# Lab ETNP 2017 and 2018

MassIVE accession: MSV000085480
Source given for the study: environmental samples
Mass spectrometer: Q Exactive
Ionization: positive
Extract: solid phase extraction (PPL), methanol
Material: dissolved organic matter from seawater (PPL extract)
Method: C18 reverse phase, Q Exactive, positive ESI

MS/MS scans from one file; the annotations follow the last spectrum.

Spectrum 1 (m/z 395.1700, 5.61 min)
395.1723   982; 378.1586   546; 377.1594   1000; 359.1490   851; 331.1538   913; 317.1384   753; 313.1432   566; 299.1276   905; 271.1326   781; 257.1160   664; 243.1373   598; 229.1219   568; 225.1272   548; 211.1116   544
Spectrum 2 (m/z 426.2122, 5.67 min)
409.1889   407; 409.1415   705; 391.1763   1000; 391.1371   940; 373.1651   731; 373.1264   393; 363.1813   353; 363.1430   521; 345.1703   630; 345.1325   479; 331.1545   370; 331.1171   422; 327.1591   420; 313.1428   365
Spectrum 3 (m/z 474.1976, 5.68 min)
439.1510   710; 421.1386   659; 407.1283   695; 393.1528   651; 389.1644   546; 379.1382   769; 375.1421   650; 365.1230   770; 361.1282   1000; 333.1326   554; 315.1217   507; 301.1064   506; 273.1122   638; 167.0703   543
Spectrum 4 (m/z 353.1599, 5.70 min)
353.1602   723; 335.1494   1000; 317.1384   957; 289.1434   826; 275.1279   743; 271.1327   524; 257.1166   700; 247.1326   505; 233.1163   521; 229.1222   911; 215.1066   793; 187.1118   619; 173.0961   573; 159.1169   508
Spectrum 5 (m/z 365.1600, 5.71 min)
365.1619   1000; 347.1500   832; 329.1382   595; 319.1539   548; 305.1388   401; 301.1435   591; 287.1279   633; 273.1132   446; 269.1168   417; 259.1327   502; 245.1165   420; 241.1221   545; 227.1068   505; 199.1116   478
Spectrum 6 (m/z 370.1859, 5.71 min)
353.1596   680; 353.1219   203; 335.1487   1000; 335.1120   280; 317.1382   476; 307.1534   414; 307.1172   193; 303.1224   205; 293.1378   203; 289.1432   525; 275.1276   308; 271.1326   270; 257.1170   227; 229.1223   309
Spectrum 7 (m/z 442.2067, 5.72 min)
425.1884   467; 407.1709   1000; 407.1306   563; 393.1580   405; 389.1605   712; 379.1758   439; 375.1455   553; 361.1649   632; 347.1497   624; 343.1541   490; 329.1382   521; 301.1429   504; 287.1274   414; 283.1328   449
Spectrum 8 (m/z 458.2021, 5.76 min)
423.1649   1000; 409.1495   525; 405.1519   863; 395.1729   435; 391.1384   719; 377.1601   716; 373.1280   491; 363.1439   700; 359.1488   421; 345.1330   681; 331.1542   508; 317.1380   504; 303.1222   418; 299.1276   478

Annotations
1 (395.1700): Ion C20H27O8+, likely [M+H]+ of C20H26O8; structure open.
Peak assignments: 395.1723: C20H27O8+ precursor; 377.1594: C20H25O7+ loss of H2O; 359.1490: C20H23O6+ loss of 2 H2O; 331.1538: C19H23O5+ loss of CH2O2 + H2O; 317.1384: C18H21O5+ loss of C2H6O3; 313.1432: C19H21O4+ loss of CH6O4; 299.1276: C18H19O4+ loss of C2H8O4; 271.1326: C17H19O3+; 243.1373: C16H19O2+; 229.1219: C15H17O2+; 225.1272: C16H17O+; 211.1116: C15H15O+
2 (426.2122): Ion C21H32NO8+, likely [M+NH4]+ of C21H28O8; structure open.
Peak assignments: 391.1763: C21H27O7+ loss of H2O + NH3; 373.1651: C21H25O6+ loss of 2 H2O + NH3; 363.1813: C20H27O6+ loss of CH5NO2; 363.1430: C19H23O7+ loss of C2H9NO; 345.1703: C20H25O5+ loss of CH7NO3; 345.1325: C19H21O6+ loss of C2H11NO2; 331.1545: C19H23O5+ loss of C2H9NO3; 331.1171: C18H19O6+ loss of C3H13NO2; 327.1591: C20H23O4+ loss of CH9NO4; 313.1428: C19H21O4+
3 (474.1976): Ion formula C21H32NO11+; adduct and structure open.
Peak assignments: 379.1382: C19H23O8+ loss of C2H9NO3; 365.1230: C18H21O8+; 361.1282: C19H21O7+; 333.1326: C18H21O6+; 315.1217: C18H19O5+; 167.0703: C9H11O3+
4 (353.1599): Ion formula C18H25O7+; adduct and structure open.
Peak assignments: 353.1602: C18H25O7+ precursor; 335.1494: C18H23O6+ loss of H2O; 317.1384: C18H21O5+ loss of 2 H2O; 289.1434: C17H21O4+ loss of CH2O2 + H2O; 275.1279: C16H19O4+ loss of C2H6O3; 271.1327: C17H19O3+ loss of CH6O4; 257.1166: C16H17O3+ loss of C2H8O4; 247.1326: C15H19O3+; 233.1163: C14H17O3+; 229.1222: C15H17O2+; 215.1066: C14H15O2+; 187.1118: C13H15O+; 173.0961: C12H13O+; 159.1169: C12H15+
5 (365.1600): Unknown.
6 (370.1859): Ion C18H28NO7+, likely [M+NH4]+ of C18H24O7; structure open.
Peak assignments: 353.1596: C18H25O7+ loss of NH3; 335.1487: C18H23O6+ loss of H2O + NH3; 317.1382: C18H21O5+ loss of 2 H2O + NH3; 307.1534: C17H23O5+ loss of CH5NO2; 307.1172: C16H19O6+ loss of C2H9NO; 303.1224: C17H19O5+ loss of CH9NO2; 293.1378: C16H21O5+ loss of C2H7NO2; 289.1432: C17H21O4+ loss of CH7NO3; 275.1276: C16H19O4+ loss of C2H9NO3; 271.1326: C17H19O3+ loss of CH9NO4; 257.1170: C16H17O3+; 229.1223: C15H17O2+
7 (442.2067): Ion C21H32NO9+, likely [M+NH4]+ of C21H28O9; structure open.
Peak assignments: 407.1709: C21H27O8+ loss of H2O + NH3; 389.1605: C21H25O7+ loss of 2 H2O + NH3; 379.1758: C20H27O7+ loss of CH5NO2; 375.1455: C20H23O7+ loss of CH9NO2; 361.1649: C20H25O6+ loss of CH7NO3; 347.1497: C19H23O6+ loss of C2H9NO3; 343.1541: C20H23O5+ loss of CH9NO4; 329.1382: C19H21O5+; 301.1429: C18H21O4+; 283.1328: C18H19O3+
8 (458.2021): Ion C21H32NO10+, likely [M+NH4]+ of C21H28O10; structure open.
Peak assignments: 423.1649: C21H27O9+ loss of H2O + NH3; 409.1495: C20H25O9+ loss of CH7NO; 391.1384: C20H23O8+ loss of CH9NO2; 377.1601: C20H25O7+ loss of CH7NO3; 373.1280: C20H21O7+ loss of CH11NO3; 363.1439: C19H23O7+ loss of C2H9NO3; 359.1488: C20H23O6+ loss of CH9NO4; 345.1330: C19H21O6+; 331.1542: C19H23O5+; 317.1380: C18H21O5+; 299.1276: C18H19O4+
